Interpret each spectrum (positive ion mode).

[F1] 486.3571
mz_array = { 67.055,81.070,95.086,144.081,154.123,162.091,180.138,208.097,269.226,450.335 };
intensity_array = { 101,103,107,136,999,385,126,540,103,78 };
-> The ion is C30H48NO4+. (p = 0.96). Observed at 342 s.
Assigned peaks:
  67.055: C5H7+
  81.070: C6H9+
  95.086: C7H11+
  144.081: C10H10N+
  154.123: C9H16NO+
  162.091: C10H12NO+
  180.138: C11H18NO+
  208.097: C11H14NO3+
  269.226: C20H29+

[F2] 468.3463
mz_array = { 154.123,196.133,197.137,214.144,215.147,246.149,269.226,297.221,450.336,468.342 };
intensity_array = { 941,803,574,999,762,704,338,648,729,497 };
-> Best ion formula, uncertain: C30H46NO3+. (p = 0.85). Observed at 342 s.
Assigned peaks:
  154.123: C9H16NO+
  196.133: C11H18NO2+
  214.144: C11H20NO3+
  246.149: C15H20NO2+
  269.226: C20H29+
  297.221: C21H29O+
  450.336: C30H44NO2+ (loss of H2O)
  468.342: precursor

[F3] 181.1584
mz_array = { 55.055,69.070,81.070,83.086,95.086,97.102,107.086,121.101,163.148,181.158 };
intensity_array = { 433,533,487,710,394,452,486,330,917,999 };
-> The ion is C12H21O+. (p = 1.00). Observed at 346 s.
Assigned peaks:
  55.055: C4H7+
  69.070: C5H9+
  81.070: C6H9+
  83.086: C6H11+ (loss of C6H10O)
  95.086: C7H11+ (loss of C5H10O)
  97.102: C7H13+ (loss of C5H8O)
  107.086: C8H11+ (loss of C4H10O)
  121.101: C9H13+ (loss of C3H8O)
  163.148: C12H19+ (loss of H2O)
  181.158: precursor

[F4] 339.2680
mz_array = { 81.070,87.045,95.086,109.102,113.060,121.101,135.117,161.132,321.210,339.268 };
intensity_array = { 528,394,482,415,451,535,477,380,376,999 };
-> The ion is C24H35O+. (p = 0.99). Observed at 345 s.
Assigned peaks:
  81.070: C6H9+
  95.086: C7H11+
  109.102: C8H13+
  121.101: C9H13+
  135.117: C10H15+
  161.132: C12H17+
  339.268: precursor

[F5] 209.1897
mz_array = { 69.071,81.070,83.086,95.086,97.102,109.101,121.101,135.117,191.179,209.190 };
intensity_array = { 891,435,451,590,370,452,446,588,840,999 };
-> The ion is C14H25O+. Class: Fatty Acyls. (p = 1.00). Observed at 346 s.
Assigned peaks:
  69.071: C5H9+
  81.070: C6H9+
  83.086: C6H11+
  95.086: C7H11+
  97.102: C7H13+
  109.101: C8H13+
  121.101: C9H13+ (loss of C5H12O)
  135.117: C10H15+ (loss of C4H10O)
  191.179: C14H23+ (loss of H2O)
  209.190: precursor

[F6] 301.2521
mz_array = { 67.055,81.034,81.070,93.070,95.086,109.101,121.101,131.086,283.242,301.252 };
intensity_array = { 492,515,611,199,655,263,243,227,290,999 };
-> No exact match. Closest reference: FA 20:3 ([M+H-H2O]+ 289.2526), shifted by +12.0000 (+C). Ion formula C21H33O+. The formula is firmer than the structure. Observed at 350 s.
Assigned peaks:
  67.055: C5H7+
  81.070: C6H9+
  93.070: C7H9+
  95.086: C7H11+
  109.101: C8H13+
  121.101: C9H13+
  131.086: C10H11+
  283.242: C21H31+ (loss of H2O)
  301.252: precursor

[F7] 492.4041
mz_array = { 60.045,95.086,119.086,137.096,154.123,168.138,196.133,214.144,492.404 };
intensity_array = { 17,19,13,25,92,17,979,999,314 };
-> Best ion formula, uncertain: C30H54NO4+. (p = 0.85). Observed at 349 s.
Assigned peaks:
  154.123: C9H16NO+
  196.133: C11H18NO2+
  214.144: C11H20NO3+
  492.404: precursor

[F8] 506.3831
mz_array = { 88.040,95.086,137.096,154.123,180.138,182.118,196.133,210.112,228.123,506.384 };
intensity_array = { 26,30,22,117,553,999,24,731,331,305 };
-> The ion is C30H52NO5+. Class: Carboxylic acids and derivatives. (p = 0.90). Observed at 341 s.
Assigned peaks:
  154.123: C9H16NO+
  180.138: C11H18NO+
  182.118: C10H16NO2+
  210.112: C11H16NO3+
  228.123: C11H18NO4+
  506.384: precursor

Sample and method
Source: Homo sapiens
MS platform: Q Exactive
Sample: method: C18 reverse phase, ESI positive, Q Exactive; clinical group: rheumatoid arthritis; time: visit T3; extract: methanol-water (1:1); treatment: anti-inflammatory diet; material: feces
Dataset: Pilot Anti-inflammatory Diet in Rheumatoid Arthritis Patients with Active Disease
Tags: rheumatoid arthritis, diet
